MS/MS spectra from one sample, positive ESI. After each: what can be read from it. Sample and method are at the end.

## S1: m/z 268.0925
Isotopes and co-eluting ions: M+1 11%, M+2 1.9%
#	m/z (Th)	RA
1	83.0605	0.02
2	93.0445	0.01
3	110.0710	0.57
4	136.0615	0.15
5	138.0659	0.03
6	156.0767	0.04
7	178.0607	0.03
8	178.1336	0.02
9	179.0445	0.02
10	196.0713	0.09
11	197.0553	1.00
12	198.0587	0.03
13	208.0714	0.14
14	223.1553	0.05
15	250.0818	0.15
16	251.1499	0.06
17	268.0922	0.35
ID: Ion formula probably C11H14N3O5+. Eluted at 78 s. CE 30.
Peak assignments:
m/z 268.0922 precursor
m/z 250.0818 C11H12N3O4+ (loss of H2O)
m/z 208.0714 C9H10N3O3+ (loss of C2H4O2)
m/z 197.0553 C8H9N2O4+ (loss of C3H5NO)
m/z 196.0713 C8H10N3O3+ (loss of C3H4O2)
m/z 156.0767 C6H10N3O2+ (loss of C5H4O3)
m/z 110.0710 C5H8N3+ (loss of C6H6O5)

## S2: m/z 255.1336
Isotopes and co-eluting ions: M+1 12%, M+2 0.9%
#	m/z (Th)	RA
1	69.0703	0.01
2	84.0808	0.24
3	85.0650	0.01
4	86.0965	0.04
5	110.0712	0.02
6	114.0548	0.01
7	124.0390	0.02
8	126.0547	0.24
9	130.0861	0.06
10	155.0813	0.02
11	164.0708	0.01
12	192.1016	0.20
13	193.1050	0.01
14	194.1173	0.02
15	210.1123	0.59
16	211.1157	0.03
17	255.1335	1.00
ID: Ion formula C12H19N2O4+; adduct and structure open. Class: Carboxylic acids and derivatives. Eluted at 77 s. CE 30.
Peak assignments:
m/z 255.1335 precursor
m/z 210.1123 C11H16NO3+ (loss of CH3NO)
m/z 192.1016 C11H14NO2+ (loss of CH5NO2)
m/z 130.0861 C6H12NO2+ (loss of C6H7NO2)
m/z 126.0547 C6H8NO2+ (loss of C6H11NO2)
m/z 86.0965 C5H12N+ (loss of C7H7NO4)
m/z 84.0808 C5H10N+ (loss of C7H9NO4)

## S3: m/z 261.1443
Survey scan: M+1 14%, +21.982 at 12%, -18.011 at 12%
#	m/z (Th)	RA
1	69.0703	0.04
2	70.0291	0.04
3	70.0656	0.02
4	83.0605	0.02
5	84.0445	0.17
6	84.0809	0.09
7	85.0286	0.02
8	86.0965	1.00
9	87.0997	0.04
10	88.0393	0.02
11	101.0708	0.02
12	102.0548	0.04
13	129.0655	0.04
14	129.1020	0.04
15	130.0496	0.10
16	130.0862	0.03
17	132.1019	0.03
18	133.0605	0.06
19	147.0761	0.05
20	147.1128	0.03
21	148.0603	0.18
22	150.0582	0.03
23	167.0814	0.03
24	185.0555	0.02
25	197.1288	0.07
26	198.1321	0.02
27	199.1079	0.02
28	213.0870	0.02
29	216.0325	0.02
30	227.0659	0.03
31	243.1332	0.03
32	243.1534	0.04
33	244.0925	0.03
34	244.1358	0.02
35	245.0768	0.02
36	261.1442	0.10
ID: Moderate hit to Leu-Glu, C(C)(C)CC(N)C(=O)NC(CCC(=O)O)C(=O)O; C11H20N2O5 as [M+H]+. The formula is firmer than the structure. (Organic acids and derivatives / Carboxylic acids and derivatives). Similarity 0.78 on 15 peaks. Eluted at 56 s. CE 30.
Peak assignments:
m/z 261.1442 precursor
m/z 243.1332 C11H19N2O4+ (loss of H2O)
m/z 148.0603 C5H10NO4+ (loss of C6H11NO)
m/z 147.1128 C6H15N2O2+ (loss of C5H6O3)
m/z 147.0761 C5H11N2O3+ (loss of C6H10O2)
m/z 130.0862 C6H12NO2+ (loss of C5H9NO3)
m/z 130.0496 C5H8NO3+ (loss of C6H13NO2)
m/z 129.1020 C6H13N2O+ (loss of C5H8O4)
m/z 102.0548 C4H8NO2+ (loss of C7H13NO3)
m/z 86.0965 C5H12N+ (loss of C6H9NO5)
m/z 85.0286 C4H5O2+ (loss of C7H16N2O3)
m/z 84.0809 C5H10N+ (loss of C6H11NO5)
m/z 84.0445 C4H6NO+ (loss of C7H15NO4)
m/z 70.0656 C4H8N+ (loss of C7H13NO5)
m/z 69.0703 C5H9+ (loss of C6H12N2O5)

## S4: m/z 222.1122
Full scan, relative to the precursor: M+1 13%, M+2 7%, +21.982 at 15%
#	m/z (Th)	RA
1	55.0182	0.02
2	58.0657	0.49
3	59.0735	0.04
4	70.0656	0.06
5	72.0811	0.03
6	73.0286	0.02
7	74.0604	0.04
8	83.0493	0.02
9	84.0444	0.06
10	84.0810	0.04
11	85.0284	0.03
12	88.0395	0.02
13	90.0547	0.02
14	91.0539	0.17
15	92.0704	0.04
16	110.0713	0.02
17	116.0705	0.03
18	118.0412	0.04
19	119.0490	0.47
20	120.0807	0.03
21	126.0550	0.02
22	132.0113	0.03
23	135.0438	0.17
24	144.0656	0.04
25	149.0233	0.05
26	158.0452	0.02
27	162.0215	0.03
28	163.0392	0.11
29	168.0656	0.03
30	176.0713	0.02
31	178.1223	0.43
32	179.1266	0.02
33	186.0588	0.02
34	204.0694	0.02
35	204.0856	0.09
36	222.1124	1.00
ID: Ion formula C12H16NO3+; adduct and structure open. Eluted at 76 s. CE 30.
Chance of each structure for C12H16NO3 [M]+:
C[N+](C)(C)CC(=O)c1ccc(C(=O)O)cc1 (in silico): 0.09
C[N+](C)(C)C(C(=O)O)C(=O)c1ccccc1 (in silico): 0.07
not listed: 0.84
Peak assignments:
m/z 222.1124 precursor
m/z 178.1223 C11H16NO+ (loss of CO2)
m/z 168.0656 C8H10NO3+ (loss of C4H6)
m/z 163.0392 C9H7O3+ (loss of C3H9N)
m/z 149.0233 C8H5O3+ (loss of C4H11N)
m/z 144.0656 C6H10NO3+ (loss of C6H6)
m/z 135.0438 C8H7O2+ (loss of C4H9NO)
m/z 126.0550 C6H8NO2+ (loss of C6H8O)
m/z 120.0807 C8H10N+ (loss of C4H6O3)
m/z 119.0490 C8H7O+ (loss of C4H9NO2)
m/z 116.0705 C5H10NO2+ (loss of C7H6O)
m/z 92.0704 C3H10NO2+ (loss of C9H6O)
m/z 91.0539 C7H7+ (loss of C5H9NO3)
m/z 90.0547 C3H8NO2+ (loss of C9H8O)
m/z 85.0284 C4H5O2+ (loss of C8H11NO)
m/z 84.0810 C5H10N+ (loss of C7H6O3)
m/z 84.0444 C4H6NO+ (loss of C8H10O2)
m/z 83.0493 C5H7O+ (loss of C7H9NO2)
m/z 74.0604 C3H8NO+ (loss of C9H8O2)
m/z 72.0811 C4H10N+ (loss of C8H6O3)
m/z 70.0656 C4H8N+ (loss of C8H8O3)
m/z 58.0657 C3H8N+ (loss of C9H8O3)
m/z 55.0182 C3H3O+ (loss of C9H13NO2)

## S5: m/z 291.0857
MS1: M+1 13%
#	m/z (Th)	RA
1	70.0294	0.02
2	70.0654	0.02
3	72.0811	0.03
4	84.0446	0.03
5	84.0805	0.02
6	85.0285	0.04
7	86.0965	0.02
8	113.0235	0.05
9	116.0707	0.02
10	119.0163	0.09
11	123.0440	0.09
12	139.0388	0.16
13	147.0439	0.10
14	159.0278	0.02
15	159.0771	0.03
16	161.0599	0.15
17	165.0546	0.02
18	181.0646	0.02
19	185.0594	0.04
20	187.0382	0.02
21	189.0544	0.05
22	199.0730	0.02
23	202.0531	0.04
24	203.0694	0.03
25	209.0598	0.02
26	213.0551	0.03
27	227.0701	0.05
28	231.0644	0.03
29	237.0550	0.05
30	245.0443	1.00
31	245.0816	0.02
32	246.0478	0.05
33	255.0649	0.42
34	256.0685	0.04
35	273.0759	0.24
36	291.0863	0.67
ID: C15H15O6+; most likely C15H14O6 as [M+H]+. No structure assigned. Eluted at 61 s. CE 30.
Chance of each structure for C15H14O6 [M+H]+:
epicatechin, Oc1cc(O)c2c(c1)OC(c1ccc(O)c(O)c1)C(O)C2: 0.15
3`,4,4`,5,7-Pentahydroxyflavan, Oc1cc(O)c2c(c1)OC(c1ccc(O)c(O)c1)CC2O: 0.06
Oc1cc(O)c(CC2OC2c2ccc(O)c(O)c2)c(O)c1: 0.05
not listed: 0.74
Peak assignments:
m/z 291.0863 precursor
m/z 273.0759 C15H13O5+ (loss of H2O)
m/z 255.0649 C15H11O4+ (loss of 2 H2O)
m/z 245.0443 C13H9O5+ (loss of C2H6O)
m/z 237.0550 C15H9O3+ (loss of 3 H2O)
m/z 227.0701 C14H11O3+ (loss of CH2O2 + H2O)
m/z 189.0544 C11H9O3+ (loss of C4H6O3)
m/z 161.0599 C10H9O2+ (loss of C5H6O4)
m/z 147.0439 C9H7O2+ (loss of C6H8O4)
m/z 139.0388 C7H7O3+ (loss of C8H8O3)
m/z 123.0440 C7H7O2+ (loss of C8H8O4)
m/z 113.0235 C5H5O3+ (loss of C10H10O3)

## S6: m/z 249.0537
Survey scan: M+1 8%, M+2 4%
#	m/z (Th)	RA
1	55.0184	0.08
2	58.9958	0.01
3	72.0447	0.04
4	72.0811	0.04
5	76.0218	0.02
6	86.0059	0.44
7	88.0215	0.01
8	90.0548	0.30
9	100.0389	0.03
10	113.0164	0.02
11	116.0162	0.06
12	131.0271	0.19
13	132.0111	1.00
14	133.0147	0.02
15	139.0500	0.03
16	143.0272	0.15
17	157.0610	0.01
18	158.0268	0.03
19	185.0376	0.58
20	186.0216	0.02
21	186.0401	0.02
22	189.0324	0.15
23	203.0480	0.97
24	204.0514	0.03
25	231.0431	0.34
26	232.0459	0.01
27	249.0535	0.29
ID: C8H13N2O5S+; most likely C8H12N2O5S as [M+H]+. No structure assigned. Class: Carboxylic acids and derivatives. Eluted at 78 s. CE 30.
Peak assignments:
m/z 249.0535 precursor
m/z 231.0431 C8H11N2O4S+ (loss of H2O)
m/z 203.0480 C7H11N2O3S+ (loss of CH2O2)
m/z 189.0324 C6H9N2O3S+ (loss of C2H4O2)
m/z 185.0376 C7H9N2O2S+ (loss of CH2O2 + H2O)
m/z 143.0272 C5H7N2OS+ (loss of C3H6O4)
m/z 132.0111 C4H6NO2S+ (loss of C4H7NO3)
m/z 131.0271 C4H7N2OS+ (loss of C4H6O4)
m/z 116.0162 C4H6NOS+ (loss of C4H7NO4)
m/z 90.0548 C3H8NO2+ (loss of C5H5NO3S)
m/z 86.0059 C3H4NS+ (loss of C5H9NO5)
m/z 55.0184 C3H3O+ (loss of C5H10N2O4S)

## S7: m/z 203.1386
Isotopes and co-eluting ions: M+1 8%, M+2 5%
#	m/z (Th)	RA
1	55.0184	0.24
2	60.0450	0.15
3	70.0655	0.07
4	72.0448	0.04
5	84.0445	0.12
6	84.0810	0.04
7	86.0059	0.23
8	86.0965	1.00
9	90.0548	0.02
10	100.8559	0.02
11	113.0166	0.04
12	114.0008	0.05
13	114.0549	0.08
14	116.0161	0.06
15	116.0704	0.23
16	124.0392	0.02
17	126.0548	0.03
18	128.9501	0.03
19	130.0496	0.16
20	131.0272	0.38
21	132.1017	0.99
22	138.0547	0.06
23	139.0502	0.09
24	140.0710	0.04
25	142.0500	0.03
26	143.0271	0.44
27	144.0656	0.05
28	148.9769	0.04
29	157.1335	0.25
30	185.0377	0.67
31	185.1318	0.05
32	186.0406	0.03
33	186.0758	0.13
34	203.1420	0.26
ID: Ion formula C9H19N2O3+; adduct and structure open. Class: Carboxylic acids and derivatives. Eluted at 81 s. CE 30.
Chance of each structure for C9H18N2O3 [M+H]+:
Ala-Leu, CC(C)CC(NC(=O)C(C)N)C(=O)O: 0.36
Ala-Ile, CCC(C)C(NC(=O)C(C)N)C(=O)O: 0.20
not listed: 0.44
Peak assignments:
m/z 157.1335 C8H17N2O+ (loss of CH2O2)
m/z 144.0656 C6H10NO3+ (loss of C3H9N)
m/z 132.1017 C6H14NO2+ (loss of C3H5NO)
m/z 130.0496 C5H8NO3+ (loss of C4H11N)
m/z 116.0704 C5H10NO2+ (loss of C4H9NO)
m/z 114.0549 C5H8NO2+ (loss of C4H11NO)
m/z 86.0965 C5H12N+ (loss of C4H7NO3)
m/z 84.0445 C4H6NO+ (loss of C5H13NO2)
m/z 70.0655 C4H8N+ (loss of C5H11NO3)
m/z 60.0450 C2H6NO+ (loss of C7H13NO2)
m/z 55.0184 C3H3O+ (loss of C6H16N2O2)

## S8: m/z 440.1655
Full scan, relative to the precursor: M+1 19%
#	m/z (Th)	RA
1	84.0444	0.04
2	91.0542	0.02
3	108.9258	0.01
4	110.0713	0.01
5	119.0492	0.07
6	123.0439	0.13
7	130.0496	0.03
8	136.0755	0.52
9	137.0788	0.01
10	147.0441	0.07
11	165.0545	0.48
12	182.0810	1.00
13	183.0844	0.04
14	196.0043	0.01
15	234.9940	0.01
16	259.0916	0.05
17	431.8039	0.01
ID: C19H26N3O9+; most likely C19H25N3O9 as [M+H]+. No structure assigned. Eluted at 82 s. CE 30.
Chance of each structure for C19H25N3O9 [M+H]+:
Glu-Glu-Tyr, NC(CCC(=O)O)C(=O)NC(CCC(=O)O)C(=O)NC(Cc1ccc(O)cc1)C(=O)O: 0.43
not listed: 0.57
Peak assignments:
m/z 259.0916 C10H15N2O6+ (loss of C9H11NO3)
m/z 182.0810 C9H12NO3+
m/z 165.0545 C9H9O3+
m/z 147.0441 C9H7O2+
m/z 136.0755 C8H10NO+
m/z 123.0439 C7H7O2+
m/z 119.0492 C8H7O+

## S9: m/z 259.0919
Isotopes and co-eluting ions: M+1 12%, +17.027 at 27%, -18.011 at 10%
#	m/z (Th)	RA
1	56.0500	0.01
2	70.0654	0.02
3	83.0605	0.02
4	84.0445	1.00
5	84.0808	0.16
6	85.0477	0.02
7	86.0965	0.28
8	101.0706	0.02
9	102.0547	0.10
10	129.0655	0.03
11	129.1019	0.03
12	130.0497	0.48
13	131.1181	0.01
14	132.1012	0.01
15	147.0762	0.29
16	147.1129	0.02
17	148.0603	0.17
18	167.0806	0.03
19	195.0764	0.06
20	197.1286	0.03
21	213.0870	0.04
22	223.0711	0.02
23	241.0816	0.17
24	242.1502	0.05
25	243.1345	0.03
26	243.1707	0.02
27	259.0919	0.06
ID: Ion formula C10H15N2O6+; adduct and structure open. Class: Carboxylic acids and derivatives. Eluted at 81 s. CE 30.
Chance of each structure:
PyroGlu-Glu, O=C(O)CCC(NC(=O)C1CCC(=O)N1)C(=O)O as [M+H]+: 0.16
Glu-glu, NC(CCC(=O)O)C(=O)NC(CCC(=O)O)C(=O)O as [M+H-H2O]+: 0.05
not listed: 0.79
Peak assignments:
m/z 259.0919 precursor
m/z 241.0816 C10H13N2O5+ (loss of H2O)
m/z 195.0764 C9H11N2O3+ (loss of CH2O2 + H2O)
m/z 148.0603 C5H10NO4+ (loss of C5H5NO2)
m/z 147.0762 C5H11N2O3+ (loss of C5H4O3)
m/z 130.0497 C5H8NO3+ (loss of C5H7NO3)
m/z 102.0547 C4H8NO2+ (loss of C6H7NO4)
m/z 86.0965 C5H12N+ (loss of C5H3NO6)
m/z 84.0808 C5H10N+ (loss of C5H5NO6)
m/z 84.0445 C4H6NO+ (loss of C6H9NO5)

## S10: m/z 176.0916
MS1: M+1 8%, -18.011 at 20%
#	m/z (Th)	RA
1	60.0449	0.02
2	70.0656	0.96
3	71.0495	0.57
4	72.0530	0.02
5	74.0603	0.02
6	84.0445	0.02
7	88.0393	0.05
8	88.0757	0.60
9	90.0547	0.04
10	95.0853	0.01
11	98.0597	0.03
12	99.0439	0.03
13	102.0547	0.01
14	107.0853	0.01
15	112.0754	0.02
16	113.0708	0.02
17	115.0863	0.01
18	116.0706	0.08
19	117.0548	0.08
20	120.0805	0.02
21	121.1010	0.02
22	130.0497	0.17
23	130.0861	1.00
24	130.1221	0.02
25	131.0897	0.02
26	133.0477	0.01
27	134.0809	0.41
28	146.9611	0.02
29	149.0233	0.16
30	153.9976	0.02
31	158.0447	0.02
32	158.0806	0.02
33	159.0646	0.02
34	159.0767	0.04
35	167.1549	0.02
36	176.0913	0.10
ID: C7H14NO4+; most likely C7H13NO4 as [M+H]+. No structure assigned. Eluted at 83 s. CE 30.
Chance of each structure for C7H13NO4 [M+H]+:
5-acetamido-2-hydroxypentanoic acid, CC(=O)NCCCC(O)C(=O)O: 0.11
2-acetamido-5-hydroxypentanoic acid, CC(=O)NC(CCCO)C(=O)O (in silico): 0.07
not listed: 0.82
Peak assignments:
m/z 176.0913 precursor
m/z 134.0809 C5H12NO3+ (loss of C2H2O)
m/z 130.0861 C6H12NO2+ (loss of CH2O2)
m/z 130.0497 C5H8NO3+ (loss of C2H6O)
m/z 117.0548 C5H9O3+ (loss of C2H5NO)
m/z 116.0706 C5H10NO2+ (loss of C2H4O2)
m/z 90.0547 C3H8NO2+ (loss of C4H6O2)
m/z 88.0757 C4H10NO+ (loss of C3H4O3)
m/z 88.0393 C3H6NO2+ (loss of C4H8O2)
m/z 71.0495 C4H7O+ (loss of C3H7NO3)
m/z 70.0656 C4H8N+ (loss of C3H6O4)

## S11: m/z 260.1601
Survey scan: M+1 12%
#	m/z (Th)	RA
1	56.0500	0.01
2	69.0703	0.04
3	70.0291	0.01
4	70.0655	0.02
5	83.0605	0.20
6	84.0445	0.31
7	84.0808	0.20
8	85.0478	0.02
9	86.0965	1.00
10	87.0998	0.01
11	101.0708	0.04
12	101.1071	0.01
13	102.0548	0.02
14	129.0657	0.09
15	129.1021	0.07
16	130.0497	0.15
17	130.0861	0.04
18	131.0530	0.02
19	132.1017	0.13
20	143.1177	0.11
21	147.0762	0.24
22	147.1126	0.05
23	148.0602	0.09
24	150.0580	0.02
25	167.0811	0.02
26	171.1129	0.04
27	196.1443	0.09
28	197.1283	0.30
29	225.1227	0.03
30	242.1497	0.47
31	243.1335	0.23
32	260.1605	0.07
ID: C11H22N3O4+; most likely C11H21N3O4 as [M+H]+. No structure assigned. Class: Carboxylic acids and derivatives. Eluted at 55 s. CE 30.
Chance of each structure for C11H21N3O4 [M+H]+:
Gln-Ile, CCC(C)C(NC(=O)C(N)CCC(N)=O)C(=O)O: 0.13
Gln-Leu, CC(C)CC(NC(=O)C(N)CCC(N)=O)C(=O)O: 0.04
not listed: 0.83
Peak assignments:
m/z 260.1605 precursor
m/z 243.1335 C11H19N2O4+ (loss of NH3)
m/z 242.1497 C11H20N3O3+ (loss of H2O)
m/z 197.1283 C10H17N2O2+ (loss of CH5NO2)
m/z 196.1443 C10H18N3O+ (loss of CH2O2 + H2O)
m/z 148.0602 C5H10NO4+ (loss of C6H12N2)
m/z 147.1126 C6H15N2O2+ (loss of C5H7NO2)
m/z 147.0762 C5H11N2O3+ (loss of C6H11NO)
m/z 143.1177 C7H15N2O+ (loss of C4H7NO3)
m/z 132.1017 C6H14NO2+ (loss of C5H8N2O2)
m/z 130.0861 C6H12NO2+ (loss of C5H10N2O2)
m/z 130.0497 C5H8NO3+ (loss of C6H14N2O)
m/z 129.1021 C6H13N2O+ (loss of C5H9NO3)
m/z 129.0657 C5H9N2O2+ (loss of C6H13NO2)
m/z 101.0708 C4H9N2O+ (loss of C7H13NO3)
m/z 86.0965 C5H12N+ (loss of C6H10N2O4)
m/z 84.0808 C5H10N+ (loss of C6H12N2O4)
m/z 84.0445 C4H6NO+ (loss of C7H16N2O3)
m/z 83.0605 C4H7N2+ (loss of C7H15NO4)
m/z 69.0703 C5H9+ (loss of C6H13N3O4)

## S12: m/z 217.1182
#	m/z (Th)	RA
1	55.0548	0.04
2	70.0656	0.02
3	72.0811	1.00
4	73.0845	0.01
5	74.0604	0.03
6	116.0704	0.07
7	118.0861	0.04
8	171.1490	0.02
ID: C9H17N2O4+; most likely C9H16N2O4 as [M+H]+. No structure assigned. Class: Carboxylic acids and derivatives. Eluted at 56 s. CE 30.
Chance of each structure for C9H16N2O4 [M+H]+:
H-thr-pro-oh, CC(O)C(N)C(=O)N1CCCC1C(=O)O: 0.30
not listed: 0.70
Peak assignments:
m/z 118.0861 C5H12NO2+ (loss of C4H5NO2)
m/z 116.0704 C5H10NO2+ (loss of C4H7NO2)
m/z 72.0811 C4H10N+ (loss of C5H7NO4)
m/z 55.0548 C4H7+ (loss of C5H10N2O4)

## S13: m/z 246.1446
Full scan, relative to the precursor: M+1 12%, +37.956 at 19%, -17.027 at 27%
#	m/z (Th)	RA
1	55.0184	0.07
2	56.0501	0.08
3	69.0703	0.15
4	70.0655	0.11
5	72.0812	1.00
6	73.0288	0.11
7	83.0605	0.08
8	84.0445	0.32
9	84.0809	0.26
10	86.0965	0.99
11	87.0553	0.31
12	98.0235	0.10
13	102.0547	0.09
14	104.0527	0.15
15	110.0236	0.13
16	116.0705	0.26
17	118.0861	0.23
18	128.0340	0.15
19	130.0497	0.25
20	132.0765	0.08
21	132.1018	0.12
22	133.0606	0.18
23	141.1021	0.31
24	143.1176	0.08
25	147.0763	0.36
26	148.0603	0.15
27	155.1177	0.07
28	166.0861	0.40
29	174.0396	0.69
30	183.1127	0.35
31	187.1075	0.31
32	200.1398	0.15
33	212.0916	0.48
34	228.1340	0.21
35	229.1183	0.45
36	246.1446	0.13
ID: C10H20N3O4+; most likely C10H19N3O4 as [M+H]+. No structure assigned. Class: Carboxylic acids and derivatives. Eluted at 55 s. CE 30.
Peak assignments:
m/z 246.1446 precursor
m/z 229.1183 C10H17N2O4+ (loss of NH3)
m/z 228.1340 C10H18N3O3+ (loss of H2O)
m/z 200.1398 C9H18N3O2+ (loss of CH2O2)
m/z 187.1075 C8H15N2O3+ (loss of C2H5NO)
m/z 183.1127 C9H15N2O2+ (loss of CH5NO2)
m/z 166.0861 C9H12NO2+ (loss of CH8N2O2)
m/z 155.1177 C8H15N2O+ (loss of C2H5NO3)
m/z 148.0603 C5H10NO4+ (loss of C5H10N2)
m/z 147.0763 C5H11N2O3+ (loss of C5H9NO)
m/z 143.1176 C7H15N2O+ (loss of C3H5NO3)
m/z 141.1021 C7H13N2O+ (loss of C3H7NO3)
m/z 133.0606 C4H9N2O3+ (loss of C6H11NO)
m/z 132.1018 C6H14NO2+ (loss of C4H6N2O2)
m/z 132.0765 C4H10N3O2+ (loss of C6H10O2)
m/z 130.0497 C5H8NO3+ (loss of C5H12N2O)
m/z 128.0340 C5H6NO3+ (loss of C5H14N2O)
m/z 118.0861 C5H12NO2+ (loss of C5H8N2O2)
m/z 116.0705 C5H10NO2+ (loss of C5H10N2O2)
m/z 110.0236 C5H4NO2+ (loss of C5H16N2O2)
m/z 102.0547 C4H8NO2+ (loss of C6H12N2O2)
m/z 98.0235 C4H4NO2+ (loss of C6H16N2O2)
m/z 87.0553 C3H7N2O+ (loss of C7H13NO3)
m/z 86.0965 C5H12N+ (loss of C5H8N2O4)
m/z 84.0809 C5H10N+ (loss of C5H10N2O4)
m/z 84.0445 C4H6NO+ (loss of C6H14N2O3)
m/z 83.0605 C4H7N2+ (loss of C6H13NO4)
m/z 73.0288 C3H5O2+ (loss of C7H15N3O2)
m/z 72.0812 C4H10N+ (loss of C6H10N2O4)
m/z 70.0655 C4H8N+ (loss of C6H12N2O4)
m/z 69.0703 C5H9+ (loss of C5H11N3O4)
m/z 56.0501 C3H6N+ (loss of C7H14N2O4)
m/z 55.0184 C3H3O+ (loss of C7H17N3O3)

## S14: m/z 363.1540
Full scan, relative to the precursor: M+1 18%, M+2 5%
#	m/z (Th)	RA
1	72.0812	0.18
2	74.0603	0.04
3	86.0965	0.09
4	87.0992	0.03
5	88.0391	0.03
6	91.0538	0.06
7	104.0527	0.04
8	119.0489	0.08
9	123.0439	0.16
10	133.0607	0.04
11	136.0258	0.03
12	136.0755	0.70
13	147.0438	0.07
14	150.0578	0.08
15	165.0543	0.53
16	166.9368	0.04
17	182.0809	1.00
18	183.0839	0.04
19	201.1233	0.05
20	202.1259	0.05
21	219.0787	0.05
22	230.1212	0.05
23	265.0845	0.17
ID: Ion formula C18H23N2O6+; adduct and structure open. Class: Carboxylic acids and derivatives. Eluted at 81 s. CE 30.
Peak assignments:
m/z 265.0845 C17H13O3+ (loss of CH10N2O3)
m/z 201.1233 C9H17N2O3+ (loss of C9H6O3)
m/z 182.0809 C9H12NO3+ (loss of C9H11NO3)
m/z 165.0543 C9H9O3+ (loss of C9H14N2O3)
m/z 147.0438 C9H7O2+
m/z 136.0755 C8H10NO+
m/z 123.0439 C7H7O2+
m/z 119.0489 C8H7O+
m/z 91.0538 C7H7+
m/z 86.0965 C5H12N+
m/z 72.0812 C4H10N+

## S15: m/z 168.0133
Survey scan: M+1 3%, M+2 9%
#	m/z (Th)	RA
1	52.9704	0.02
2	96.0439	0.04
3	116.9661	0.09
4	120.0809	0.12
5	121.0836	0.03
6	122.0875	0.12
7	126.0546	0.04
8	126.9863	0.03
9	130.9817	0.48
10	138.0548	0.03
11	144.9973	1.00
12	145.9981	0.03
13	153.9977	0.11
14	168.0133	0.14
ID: Not annotated. Eluted at 67 s. CE 30.

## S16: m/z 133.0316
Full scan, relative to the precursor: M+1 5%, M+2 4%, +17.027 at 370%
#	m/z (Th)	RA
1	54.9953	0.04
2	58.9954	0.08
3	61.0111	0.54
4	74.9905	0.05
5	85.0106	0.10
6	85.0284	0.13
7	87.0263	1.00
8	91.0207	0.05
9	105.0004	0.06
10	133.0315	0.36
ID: Ion formula C5H9O2S+; adduct and structure open. Class: Lactones. Eluted at 76 s. CE 30.
Peak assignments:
m/z 133.0315 precursor
m/z 105.0004 C3H5O2S+ (loss of C2H4)
m/z 91.0207 C3H7OS+ (loss of C2H2O)
m/z 87.0263 C4H7S+ (loss of CH2O2)
m/z 85.0284 C4H5O2+ (loss of CH4S)
m/z 85.0106 C4H5S+ (loss of CH4O2)
m/z 74.9905 C2H3OS+ (loss of C3H6O)
m/z 61.0111 C2H5S+ (loss of C3H4O2)
m/z 58.9954 C2H3S+ (loss of C3H6O2)

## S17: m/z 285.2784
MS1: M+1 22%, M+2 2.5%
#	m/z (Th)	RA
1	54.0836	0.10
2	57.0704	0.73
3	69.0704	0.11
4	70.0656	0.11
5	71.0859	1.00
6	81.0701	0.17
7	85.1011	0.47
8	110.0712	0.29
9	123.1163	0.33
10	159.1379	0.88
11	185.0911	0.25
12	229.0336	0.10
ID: Best formula C18H36O2 as [M+H]+; not identified further. Eluted at 71 s. CE 30.
Peak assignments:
m/z 159.1379 C9H19O2+ (loss of C9H18)
m/z 123.1163 C9H15+ (loss of C9H22O2)
m/z 85.1011 C6H13+
m/z 81.0701 C6H9+
m/z 71.0859 C5H11+
m/z 69.0704 C5H9+
m/z 57.0704 C4H9+

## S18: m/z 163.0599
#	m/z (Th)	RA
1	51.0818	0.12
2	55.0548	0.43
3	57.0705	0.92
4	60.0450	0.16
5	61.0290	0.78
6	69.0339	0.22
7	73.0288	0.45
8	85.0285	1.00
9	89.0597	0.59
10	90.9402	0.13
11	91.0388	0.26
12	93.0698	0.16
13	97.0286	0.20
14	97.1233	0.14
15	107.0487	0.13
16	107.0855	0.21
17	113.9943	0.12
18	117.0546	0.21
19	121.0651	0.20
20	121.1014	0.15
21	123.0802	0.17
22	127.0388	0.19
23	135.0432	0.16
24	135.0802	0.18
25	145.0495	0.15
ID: Ion formula C6H11O5+; adduct and structure open. Eluted at 70 s. CE 30.
Peak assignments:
m/z 145.0495 C6H9O4+ (loss of H2O)
m/z 127.0388 C6H7O3+ (loss of 2 H2O)
m/z 117.0546 C5H9O3+ (loss of CH2O2)
m/z 97.0286 C5H5O2+ (loss of CH6O3)
m/z 91.0388 C3H7O3+ (loss of C3H4O2)
m/z 89.0597 C4H9O2+ (loss of C2H2O3)
m/z 85.0285 C4H5O2+ (loss of C2H6O3)
m/z 73.0288 C3H5O2+ (loss of C3H6O3)
m/z 69.0339 C4H5O+ (loss of C2H6O4)
m/z 61.0290 C2H5O2+ (loss of C4H6O3)
m/z 57.0705 C4H9+ (loss of C2H2O5)
m/z 55.0548 C4H7+ (loss of C2H4O5)

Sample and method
MS platform: Thermo Scientific Q Exactive Plus
